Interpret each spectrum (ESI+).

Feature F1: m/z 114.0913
{41.0391, 34} (C3H5+), {43.0184, 9} (C2H3O+), {43.0548, 35} (C3H7+), {44.0138, 57} (CH2NO+), {55.0543, 34} (C4H7+), {69.0701, 45} (C5H9+), {79.0539, 47} (C6H7+), {86.0964, 11} (C5H12N+), {96.0813, 27} (C6H10N+), {114.0908, 100} (C6H12NO+ precursor)
Annotation: Caprolactam, OC1=NCCCCC1; C6H11NO, [M+H]+. No standard was run. Class: Lactams. Retention 1.2 min.
Possible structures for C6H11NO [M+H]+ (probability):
Caprolactam, OC1=NCCCCC1: 94%
Cyclohexanone oxime, ON=C1CCCCC1: 3%
something else: 3%

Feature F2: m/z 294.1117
{46.0291, 4}, {103.0538, 100} (C8H7+), {150.0249, 4}, {167.0820, 5}, {206.0950, 12} (C15H12N+), {234.0905, 45} (C16H12NO+), {276.1009, 95} (C18H14NO2+), {276.1537, 6}, {277.1026, 7}, {294.1114, 32} (C18H16NO3+ precursor)
Annotation: Putatively oxaprozin (C18H15NO3, [M+H]+): c1cccc(-c2oc(CCC(=O)O)nc2-c2ccccc2)c1. Class: Azoles. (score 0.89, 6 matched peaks). Retention 1.3 min.

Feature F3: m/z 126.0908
{41.0380, 20} (C3H5+), {57.0706, 14} (C4H9+), {59.0748, 2}, {69.0331, 14} (C4H5O+), {70.0649, 41} (C4H8N+), {84.0645, 14}, {98.0603, 100} (C5H8NO+), {109.0405, 4}, {126.0913, 53} (C7H12NO+ precursor)
Annotation: The ion is C7H12NO+. Retention 1.4 min.
Possible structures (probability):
1-(3-hydroxypropyl)pyrrolidin-2-one, O=C1CCCN1CCCO as [M+H-H2O]+: 34%
1-prop-2-enylpyrrolidin-2-one, C=CCN1CCCC1=O as [M+H]+: 3%
something else: 63%

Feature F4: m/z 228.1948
{55.0546, 57} (C4H7+), {57.0692, 18} (C4H9+), {67.0539, 25} (C5H7+), {69.0699, 28} (C5H9+), {81.0705, 37} (C6H9+), {93.0683, 24}, {95.0848, 82} (C7H11+), {109.1002, 100} (C8H13+), {182.1877, 19}, {210.1443, 23}
Annotation: The ion is C13H26NO2+. Retention 1.4 min.

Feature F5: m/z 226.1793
{55.0548, 52} (C4H7+), {57.0704, 33} (C4H9+), {69.0692, 34} (C5H9+), {81.0698, 70} (C6H9+), {83.0853, 43} (C6H11+), {95.0852, 71} (C7H11+), {97.1012, 100} (C7H13+), {107.0857, 34} (C8H11+), {163.1474, 30} (C12H19+), {180.1739, 32} (C12H22N+)
Annotation: The ion is C13H24NO2+. Retention 1.4 min.

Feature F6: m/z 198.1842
{55.0187, 9} (C3H3O+), {55.0550, 13} (C4H7+), {57.0694, 26} (C4H9+), {67.0545, 19} (C5H7+), {69.0697, 100} (C5H9+), {83.0862, 39} (C6H11+), {93.0523, 12}, {93.0717, 17}, {95.0864, 19}, {128.1441, 9} (C8H18N+)
Annotation: The ion is C12H24NO+. Retention 1.5 min.

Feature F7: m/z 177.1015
{43.0183, 4}, {58.0293, 5}, {58.0666, 4}, {80.0494, 100} (C5H6N+), {92.0506, 4}, {98.0595, 41} (C5H8NO+), {98.9839, 3}, {118.0651, 7} (C8H8N+), {146.0601, 6} (C9H8NO+), {177.1025, 36} (C10H13N2O+ precursor)
Annotation: C10H12N2O, seen as [M+H]+. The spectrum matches cotinine, CN1C(=O)CCC1c1cccnc1 (MSI level 2). Compound class: Organoheterocyclic compounds > Pyridines and derivatives. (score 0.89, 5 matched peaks). Retention 1.5 min.

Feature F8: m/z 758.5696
{86.0954, 2}, {184.0729, 100} (C5H15NO4P+), {185.0762, 3}, {758.5687, 63} (C42H81NO8P+ precursor)
Annotation: Likely formula C42H80NO8P ([M+H]+, ion C42H81NO8P+). Class: Glycerophospholipids. Retention 1.6 min.

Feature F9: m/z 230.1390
{58.0655, 49} (C3H8N+), {62.0619, 11}, {66.0342, 8} (C4H4N+), {80.0477, 7}, {82.0658, 11} (C5H8N+), {107.0613, 13}, {124.0867, 38} (C6H10N3+), {148.0890, 6}, {172.0856, 8} (C10H10N3+), {230.1394, 100} (C12H16N5+ precursor)
Annotation: The ion is C12H16N5+. Class: Diazines. Retention 1.6 min.

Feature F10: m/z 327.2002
{45.0340, 89} (C2H5O+), {73.0645, 5} (C4H9O+), {89.0595, 100} (C4H9O2+), {95.0866, 6}, {98.9826, 3}, {109.1015, 7} (C8H13+), {133.0602, 2}, {133.0858, 39} (C6H13O3+), {205.0811, 2}, {245.2248, 4}
Annotation: heptaethylene glycol, OCCOCCOCCOCCOCCOCCOCCO; C14H30O8, [M+H]+. No standard was run. Class: Organooxygen compounds. Retention 1.8 min.
Possible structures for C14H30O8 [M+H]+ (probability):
heptaethylene glycol, OCCOCCOCCOCCOCCOCCOCCO: 91%
something else: 9%

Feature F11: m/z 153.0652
{67.0416, 4}, {78.0340, 10} (C5H4N+), {80.0493, 9} (C5H6N+), {84.0442, 6} (C4H6NO+), {92.0487, 11} (C6H6N+), {108.0441, 50} (C6H6NO+), {110.0597, 35} (C6H8NO+), {122.0229, 7} (C6H4NO2+), {136.0375, 13}, {153.0651, 100} (C7H9N2O2+ precursor)
Annotation: C7H8N2O2, seen as [M+H]+. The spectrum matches N1-Methyl-2-pyridone-5-carboxamide, Cn1cc(C(=N)O)ccc1=O (MSI level 2). Belongs to Organoheterocyclic compounds / Pyridines and derivatives. Retention 1.9 min.

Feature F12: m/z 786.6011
{86.0981, 3}, {184.0723, 100} (C5H15NO4P+), {185.0736, 3}, {707.5137, 3}, {786.6005, 77} (C44H85NO8P+ precursor)
Annotation: PC 36:2, C44H84NO8P, [M+H]+; phosphatidylcholine by its class-specific fragments. Retention 2.0 min.

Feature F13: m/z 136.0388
{42.0341, 61}, {53.0391, 54} (C4H5+), {67.0182, 32} (C4H3O+), {80.0488, 36} (C5H6N+), {84.0459, 15}, {92.0498, 100} (C6H6N+), {93.0580, 15}, {95.0118, 20} (C5H3O2+), {108.0448, 36} (C6H6NO+), {136.0394, 48} (C7H6NO2+ precursor)
Annotation: The ion is C7H6NO2+. Class: Pyridines and derivatives. Retention 2.0 min.

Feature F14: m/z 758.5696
{124.9984, 4}, {184.0722, 100} (C5H15NO4P+), {185.0762, 4}, {531.3052, 3}, {758.5687, 56} (C42H81NO8P+ precursor)
Annotation: [M+H]+ of PC 34:2, C42H80NO8P (rule-based lipid annotation). Retention 2.1 min.

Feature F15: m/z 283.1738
{45.0344, 100} (C2H5O+), {89.0598, 71} (C4H9O2+), {90.0607, 2}, {93.0680, 8}, {124.1174, 7}, {133.0849, 18} (C6H13O3+), {177.0893, 17}, {177.1110, 5} (C8H17O4+), {225.1046, 2}, {253.1395, 4}
Annotation: Hexaethylene glycol, OCCOCCOCCOCCOCCOCCO; C12H26O7, [M+H]+. No standard was run. Class: Organooxygen compounds. Retention 2.3 min.
Possible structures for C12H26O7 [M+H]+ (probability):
Hexaethylene glycol, OCCOCCOCCOCCOCCOCCO: 95%
something else: 5%

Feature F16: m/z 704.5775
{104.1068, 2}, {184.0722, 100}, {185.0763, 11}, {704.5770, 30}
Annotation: No confident match or formula. Retention 2.5 min.

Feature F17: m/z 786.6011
{45.0443, 4}, {80.9742, 4} (H2O3P+), {86.0599, 5} (C4H8NO+), {86.0960, 4}, {89.0586, 2}, {104.1041, 2}, {184.0722, 100} (C5H15NO4P+), {185.0783, 4}, {297.9645, 2}, {786.6042, 70} (C44H85NO8P+ precursor)
Annotation: Fragments are those of a phosphatidylcholine. Mass fits PC 36:2, C44H84NO8P, as [M+H]+. Retention 2.6 min.

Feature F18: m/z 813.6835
{59.0619, 5}, {86.0955, 4} (C5H12N+), {184.0713, 100}, {484.4169, 3}, {507.3578, 4}, {796.5554, 3}, {813.6783, 51} (C47H94N2O6P+ precursor)
Annotation: Fragments are those of a sphingomyelin. Mass fits SM 42:2;O2, C47H93N2O6P, as [M+H]+. Retention 2.7 min.

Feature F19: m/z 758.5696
{86.0602, 6} (C4H8NO+), {86.0965, 6} (C5H12N+), {104.1047, 2}, {184.0366, 2}, {184.0723, 100} (C5H15NO4P+), {185.0692, 3}, {300.1127, 2}, {429.0818, 3}, {575.5149, 2}, {758.5673, 71} (C42H81NO8P+ precursor)
Annotation: [M+H]+ of PC 34:2, C42H80NO8P (rule-based lipid annotation). Only the total of carbons and double bonds is known. Retention 2.7 min.

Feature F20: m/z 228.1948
{41.0387, 9} (C3H5+), {43.0550, 26} (C3H7+), {55.0547, 16} (C4H7+), {57.0349, 16}, {71.0490, 30} (C4H7O+), {81.0675, 20}, {83.0830, 12}, {95.0854, 100} (C7H11+), {109.1006, 53} (C8H13+), {135.1162, 19} (C10H15+)
Annotation: The ion is C13H26NO2+. Retention 3.0 min.

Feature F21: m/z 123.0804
{43.0182, 48} (C2H3O+), {54.0345, 20}, {55.0545, 68} (C4H7+), {65.0400, 21}, {80.0621, 33}, {81.0708, 14}, {93.0715, 13}, {95.0863, 34} (C7H11+), {108.0562, 43} (C7H8O+•), {123.0799, 100} (C8H11O+ precursor)
Annotation: The ion is C8H11O+. Retention 3.1 min.
Possible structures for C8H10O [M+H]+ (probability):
3-ethenyl-2-methylcyclopent-2-en-1-one, C=CC1=C(C)C(=O)CC1: 12%
2,4-dimethylcyclohexa-2,5-dien-1-one, CC1=CC(C)C=CC1=O: 9%
2-ethylcyclohexa-2,5-dien-1-one, CCC1=CCC=CC1=O: 6%
something else: 73%

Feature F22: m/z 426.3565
{45.0341, 3} (C2H5O+), {59.0610, 5}, {60.0806, 13} (C3H10N+), {85.0285, 80} (C4H5O2+), {95.0861, 3}, {144.1023, 3} (C7H14NO2+), {270.1778, 3}, {283.1909, 3}, {367.2808, 5}, {426.3559, 100} (C25H48NO4+ precursor)
Annotation: The ion is C25H48NO4+. Class: Fatty Acyls. Retention 3.2 min.

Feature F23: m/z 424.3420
{45.0443, 9}, {55.0546, 12} (C4H7+), {60.0810, 15} (C3H10N+), {85.0280, 94} (C4H5O2+), {89.0593, 7}, {95.0828, 5}, {144.1022, 6} (C7H14NO2+), {149.1301, 5}, {239.1499, 10} (C13H21NO3+•), {424.3411, 100} (C25H46NO4+ precursor)
Annotation: The ion is C25H46NO4+. Class: Fatty Acyls. Retention 3.4 min.

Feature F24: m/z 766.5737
{184.0725, 100} (C5H15NO4P+), {185.0777, 2}, {766.5726, 84} (C44H81NO7P+ precursor)
Annotation: The ion is C44H81NO7P+. Class: Glycerophospholipids. Retention 3.5 min.

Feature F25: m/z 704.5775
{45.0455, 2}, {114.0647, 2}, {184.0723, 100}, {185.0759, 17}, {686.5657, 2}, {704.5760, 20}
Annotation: Unknown. Retention 3.6 min.

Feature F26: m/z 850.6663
{60.0814, 2}, {184.0722, 72} (C5H15NO4P+), {185.0713, 2}, {340.2200, 2}, {566.4422, 3}, {791.4832, 3}, {792.5891, 15} (C46H83NO7P+), {793.5906, 2}, {850.6650, 100} (C50H93NO7P+ precursor)
Annotation: [M+H]+ of PC O-42:5, C50H92NO7P (rule-based lipid annotation). Only the total of carbons and double bonds is known. Retention 3.6 min.

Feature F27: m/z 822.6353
{184.0722, 100} (C5H15NO4P+), {185.0740, 3}, {822.6318, 97} (C48H89NO7P+ precursor)
Annotation: [M+H]+ of PC O-40:5, C48H88NO7P (rule-based lipid annotation). Retention 3.6 min.

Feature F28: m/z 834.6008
{184.0724, 87} (C5H15NO4P+), {185.0762, 3}, {834.5997, 100} (C48H85NO8P+ precursor)
Annotation: Lipid PC 40:6 (C48H84NO8P, [M+H]+); chains and positions are not fixed. Retention 3.7 min.

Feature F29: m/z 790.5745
{86.0954, 3}, {184.0728, 100} (C5H15NO4P+), {185.0773, 4}, {790.5730, 96} (C46H81NO7P+ precursor)
Annotation: Level 3: PC O-38:7 | C46H80NO7P | [M+H]+. Retention 3.7 min.

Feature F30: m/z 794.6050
{184.0727, 100} (C5H15NO4P+), {185.0761, 2}, {794.6049, 98} (C46H85NO7P+ precursor)
Annotation: Likely formula C46H84NO7P ([M+H]+, ion C46H85NO7P+). Class: Glycerophospholipids. Retention 3.8 min.

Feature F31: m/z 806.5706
{184.0729, 80} (C5H15NO4P+), {806.5706, 100} (C46H81NO8P+ precursor)
Annotation: Lipid PC 38:6 (C46H80NO8P, [M+H]+); chains and positions are not fixed. Retention 3.9 min.

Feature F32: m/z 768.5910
{184.0725, 100} (C5H15NO4P+), {185.0757, 2}, {768.5890, 80} (C44H83NO7P+ precursor)
Annotation: Lipid PC O-36:4 (C44H82NO7P, [M+H]+); chains and positions are not fixed. Retention 3.9 min.

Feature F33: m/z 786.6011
{184.0726, 98} (C5H15NO4P+), {185.0759, 4}, {786.5991, 100} (C44H85NO8P+ precursor)
Annotation: The ion is C44H85NO8P+. Class: Glycerophospholipids. Retention 3.9 min.

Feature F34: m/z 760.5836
{86.0958, 3}, {184.0725, 100} (C5H15NO4P+), {185.0758, 6}, {760.5832, 83} (C42H83NO8P+ precursor)
Annotation: PC 34:1, C42H82NO8P, [M+H]+; phosphatidylcholine by its class-specific fragments. Sum composition; the individual chains are not resolved. Retention 4.0 min.

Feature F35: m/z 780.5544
{86.0965, 3}, {184.0724, 100} (C5H15NO4P+), {185.0755, 2}, {780.5529, 89} (C44H79NO8P+ precursor)
Annotation: Level 3: PC 36:5 | C44H78NO8P | [M+H]+. Retention 4.2 min.

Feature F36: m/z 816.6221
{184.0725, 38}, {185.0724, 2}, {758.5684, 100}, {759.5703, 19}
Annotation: No confident match or formula. Retention 4.4 min.

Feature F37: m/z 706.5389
{184.0725, 100} (C5H15NO4P+), {706.5376, 53} (C38H77NO8P+ precursor)
Annotation: Likely formula C38H76NO8P ([M+H]+, ion C38H77NO8P+). Class: Glycerophospholipids. Retention 4.6 min.

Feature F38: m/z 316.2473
{43.0542, 3}, {60.0807, 17} (C3H10N+), {71.0859, 8} (C5H11+), {85.0285, 100} (C4H5O2+), {106.0860, 5}, {144.1003, 3}, {155.1422, 11} (C10H19O+), {257.1735, 9} (C14H25O4+), {316.2477, 22} (C17H34NO4+ precursor)
Annotation: [M+H]+ of CAR 10:0, C17H33NO4; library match, given at the level the spectrum supports. The spectrum gives chain length, not branching or attachment site. Class: acylcarnitine. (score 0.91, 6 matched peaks). Retention 4.6 min.

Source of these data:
Species: Homo sapiens
Instrument: 6545 Q-TOF LC/MS
Study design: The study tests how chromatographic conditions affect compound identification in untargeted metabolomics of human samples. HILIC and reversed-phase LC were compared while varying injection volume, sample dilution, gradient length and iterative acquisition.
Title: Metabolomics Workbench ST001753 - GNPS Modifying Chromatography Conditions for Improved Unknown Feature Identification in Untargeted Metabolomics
